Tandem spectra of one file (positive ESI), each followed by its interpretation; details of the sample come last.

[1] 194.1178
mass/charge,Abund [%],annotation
80.0498,14,C5H6N+ (C6H10O2 lost)
86.0603,3,
87.0442,43,C4H7O2+ (C7H9N lost)
98.0602,7,C5H8NO+ (C6H8O lost)
107.0493,11,C7H7O+ (C4H9NO lost)
108.0445,36,C6H6NO+ (C5H10O lost)
109.0285,3,
118.0651,3,
120.0809,7,C8H10N+ (C3H6O2 lost)
135.0442,97,C8H7O2+ (C3H9N lost)
136.0759,32,C8H10NO+ (C3H6O lost)
148.0759,15,C9H10NO+ (C2H6O lost)
164.0709,6,C9H10NO2+ (C2H6 lost)
166.0865,53,C9H12NO2+ (C2H4 lost)
176.0706,5,
194.1178,100,C11H16NO2+ (precursor)
Assignment: C11H16NO2+; most likely C11H15NO2 as [M+H]+. No structure assigned. Confidence 0.85. It comes off at 13.1 min.
Chance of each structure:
- isoproterenol, CC(C)NCC(O)c1ccc(O)c(O)c1 as [M+H-H2O]+, p=0.05
- 2-phenyl-2-(propylamino)acetic acid, CCCNC(C(=O)O)c1ccccc1 as [M+H]+, p=0.05
- 2-phenyl-2-(propan-2-ylamino)acetic acid, CC(C)NC(C(=O)O)c1ccccc1 as [M+H]+, p=0.03
- not listed, p=0.87

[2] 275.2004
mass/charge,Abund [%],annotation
79.0545,18,C6H7+ (C12H20O2 lost)
81.0701,16,C6H9+ (C12H18O2 lost)
83.0861,4,C6H11+ (C12H16O2 lost)
91.0543,25,C7H7+ (C11H20O2 lost)
93.0700,16,C7H9+ (C11H18O2 lost)
95.0493,4,C6H7O+ (C12H20O lost)
95.0856,10,C7H11+ (C11H16O2 lost)
105.0700,39,C8H9+ (C10H18O2 lost)
107.0492,9,C7H7O+ (C11H20O lost)
107.0856,17,C8H11+ (C10H16O2 lost)
109.1013,9,C8H13+ (C10H14O2 lost)
117.0700,7,C9H9+ (C9H18O2 lost)
119.0857,26,C9H11+ (C9H16O2 lost)
121.1013,10,C9H13+ (C9H14O2 lost)
123.1168,3,C9H15+ (C9H12O2 lost)
131.0855,11,C10H11+ (C8H16O2 lost)
133.1013,33,C10H13+ (C8H14O2 lost)
135.0806,3,C9H11O+ (C9H16O lost)
145.1014,12,C11H13+ (C7H14O2 lost)
147.1170,24,C11H15+ (C7H12O2 lost)
149.0964,21,C10H13O+ (C8H14O lost)
159.1173,10,C12H15+ (C6H12O2 lost)
161.1328,5,C12H17+ (C6H10O2 lost)
163.1119,3,C11H15O+ (C7H12O lost)
173.1323,5,C13H17+ (C5H10O2 lost)
229.1967,5,
257.1900,13,C18H25O+ (H2O lost)
275.2004,100,C18H27O2+ (precursor)
Assignment: Composition C18H27O2+; not identified further. Class: Fatty Acyls. Possibly formed in the source. Confidence 1.00. It comes off at 13.2 min.

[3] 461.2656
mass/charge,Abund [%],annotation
79.0543,21,C6H7+
81.0701,52,C6H9+
91.0542,12,C7H7+
93.0701,37,C7H9+
95.0856,50,C7H11+
98.9843,96,H4O4P+
105.0701,20,C8H9+
107.0857,27,C8H11+
109.1014,22,C8H13+
119.0857,18,C9H11+
121.1014,29,C9H13+
123.1169,13,C9H15+
127.0156,47,C2H8O4P+
131.0856,11,C10H11+
133.1013,18,C10H13+
135.1169,23,C10H15+
145.1017,14,C11H13+
147.1170,13,C11H15+
149.1327,12,C11H17+
155.0105,72,C3H8O5P+
159.1172,12,C12H15+
183.0419,100,C5H12O5P+
201.0524,23,C5H14O6P+
243.2122,20,
261.2214,38,C18H29O+
317.2483,13,C21H33O2+ (C2H9O5P lost)
335.2585,94,C21H35O3+ (C2H7O4P lost)
447.3461,15,
Assignment: C23H42O7P+; most likely C23H41O7P as [M+H]+. No structure assigned. Class: Glycerophospholipids. Confidence 0.99. It comes off at 13.2 min.
Chance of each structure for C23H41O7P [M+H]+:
- CCC=CCC=CCC=CCCCCCCCC(=O)OCC(O)COP(=O)(O)OCC, p=0.43
- CCC=CCC=CCC=CCCCCCCCC(=O)OC(CO)COP(=O)(O)OCC (in silico), p=0.04
- not listed, p=0.53

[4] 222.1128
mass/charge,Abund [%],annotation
91.0544,37,C7H7+ (C5H9NO3 lost)
107.0491,7,C7H7O+ (C5H9NO2 lost)
118.0415,10,C8H6O+•
119.0493,66,C8H7O+ (C4H9NO2 lost)
135.0443,32,C8H7O2+ (C4H9NO lost)
148.0761,3,C9H10NO+ (C3H6O2 lost)
162.1279,4,
163.0391,15,C9H7O3+ (C3H9N lost)
176.0702,5,C10H10NO2+ (C2H6O lost)
178.1229,49,C11H16NO+ (CO2 lost)
194.0813,4,C10H12NO3+ (C2H4 lost)
204.0662,4,
204.1384,6,
222.1129,100,C12H16NO3+ (precursor)
Assignment: Composition C12H16NO3+; not identified further. Confidence 1.00. It comes off at 13.2 min.

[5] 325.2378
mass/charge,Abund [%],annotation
79.0545,28,C6H7+
81.0701,100,C6H9+
82.0734,21,
83.0857,21,C6H11+
91.0543,20,C7H7+
93.0700,35,C7H9+
95.0494,8,C6H7O+
95.0856,92,C7H11+
96.0889,22,
97.0650,8,C6H9O+
97.1013,15,C7H13+
105.0701,15,C8H9+
107.0856,20,C8H11+
109.1012,43,C8H13+
110.1045,11,
119.0857,15,
121.1013,18,C9H13+
123.0806,9,C8H11O+
123.1169,16,C9H15+
125.0963,20,
133.1013,16,
135.1168,9,C10H15+ (C9H18O4 lost)
246.2298,10,
275.2003,12,
293.2111,14,
306.2785,11,
307.2864,20,
308.2659,25,
Assignment: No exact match. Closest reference: Avocadene 1-acetate, C=CCCCCCCCCCCCC(O)CC(O)COC(C)=O ([M+H-H2O]+ 311.2581), shifted by +13.9793 (+O -H2). That gives C19H33O4+. The formula is firmer than the structure. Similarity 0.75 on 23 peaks. It comes off at 13.2 min.

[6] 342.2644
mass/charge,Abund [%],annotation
79.0543,12,C6H7+
81.0338,4,C5H5O+
81.0701,23,C6H9+
83.0858,10,C6H11+
91.0542,9,C7H7+
93.0700,18,C7H9+
95.0492,9,C6H7O+
95.0854,12,C7H11+
97.1013,15,C7H13+
105.0702,6,C8H9+
107.0857,13,C8H11+
109.1014,15,C8H13+
119.0857,12,C9H11+
121.1011,11,C9H13+
123.0804,9,C8H11O+
125.0962,100,C8H13O+
133.1016,4,C10H13+
137.0966,16,C9H13O+
149.0963,4,C10H13O+ (C9H23NO3 lost)
151.1127,16,C10H15O+ (C9H21NO3 lost)
165.1272,4,
177.1275,10,C12H17O+ (C7H19NO3 lost)
191.1423,4,
210.0824,4,
257.1896,13,C18H25O+ (CH11NO3 lost)
275.2007,27,C18H27O2+ (CH9NO2 lost)
293.2087,7,
307.2251,5,
Assignment: C19H36NO4+; most likely C19H32O4 as [M+NH4]+. No structure assigned. Confidence 0.99. It comes off at 13.2 min.

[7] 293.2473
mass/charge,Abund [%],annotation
79.0545,13,C6H7+
81.0701,100,C6H9+
83.0857,7,C6H11+
91.0543,5,C7H7+
93.0700,16,C7H9+
95.0856,98,C7H11+ (C12H22O2 lost)
105.0701,5,C8H9+ (C11H24O2 lost)
107.0856,14,C8H11+ (C11H22O2 lost)
109.1013,38,C8H13+ (C11H20O2 lost)
119.0856,6,C9H11+ (C10H22O2 lost)
121.1012,13,C9H13+ (C10H20O2 lost)
123.1169,23,C9H15+ (C10H18O2 lost)
131.0857,9,C10H11+ (C9H22O2 lost)
133.1015,5,C10H13+ (C9H20O2 lost)
135.1169,11,C10H15+ (C9H18O2 lost)
137.1327,16,C10H17+ (C9H16O2 lost)
145.1013,7,C11H13+ (C8H20O2 lost)
147.1171,5,C11H15+ (C8H18O2 lost)
149.1329,7,C11H17+ (C8H16O2 lost)
151.1484,8,C11H19+ (C8H14O2 lost)
159.1170,8,C12H15+ (C7H18O2 lost)
163.1121,5,C11H15O+ (C8H18O lost)
163.1481,5,C12H19+ (C7H14O2 lost)
173.1328,12,
187.1480,5,
243.2109,11,C18H27+ (CH6O2 lost)
261.2212,11,C18H29O+ (CH4O lost)
293.2469,24,C19H33O2+ (precursor)
Assignment: C19H33O2+; most likely C19H32O2 as [M+H]+. No structure assigned. Class: Fatty Acyls. Confidence 0.93. It comes off at 13.2 min.

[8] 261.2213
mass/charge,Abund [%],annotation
79.0545,27,C6H7+ (C12H22O lost)
81.0701,34,C6H9+ (C12H20O lost)
83.0858,7,C6H11+ (C12H18O lost)
91.0544,20,C7H7+ (C11H22O lost)
93.0700,49,C7H9+ (C11H20O lost)
95.0856,29,C7H11+ (C11H18O lost)
97.0648,7,C6H9O+ (C12H20 lost)
105.0699,18,C8H9+ (C10H20O lost)
107.0857,37,C8H11+ (C10H18O lost)
109.1014,12,C8H13+ (C10H16O lost)
117.0699,8,C9H9+ (C9H20O lost)
119.0857,17,C9H11+ (C9H18O lost)
121.1014,31,C9H13+ (C9H16O lost)
131.0858,29,C10H11+ (C8H18O lost)
133.1014,18,C10H13+ (C8H16O lost)
135.1170,25,C10H15+ (C8H14O lost)
145.1015,24,C11H13+ (C7H16O lost)
147.1169,20,C11H15+ (C7H14O lost)
149.1328,20,C11H17+ (C7H12O lost)
159.1171,19,C12H15+ (C6H14O lost)
161.1327,17,C12H17+ (C6H12O lost)
163.1484,16,C12H19+ (C6H10O lost)
173.1331,20,C13H17+ (C5H12O lost)
175.1479,8,C13H19+ (C5H10O lost)
177.1642,8,C13H21+ (C5H8O lost)
187.1486,12,C14H19+ (C4H10O lost)
243.2109,72,C18H27+ (H2O lost)
261.2215,100,C18H29O+ (precursor)
Assignment: Composition C18H29O+; not identified further. Class: Fatty Acyls. Confidence 1.00. It comes off at 13.3 min.

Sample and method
Source: Solanum lycopersicum
Mass spectrometer: Q Exactive
Extract: methanol-water (1:1)
Material: Endocarp
Method: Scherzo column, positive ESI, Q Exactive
Study: Tomato Endophyte Positive Mode
Repository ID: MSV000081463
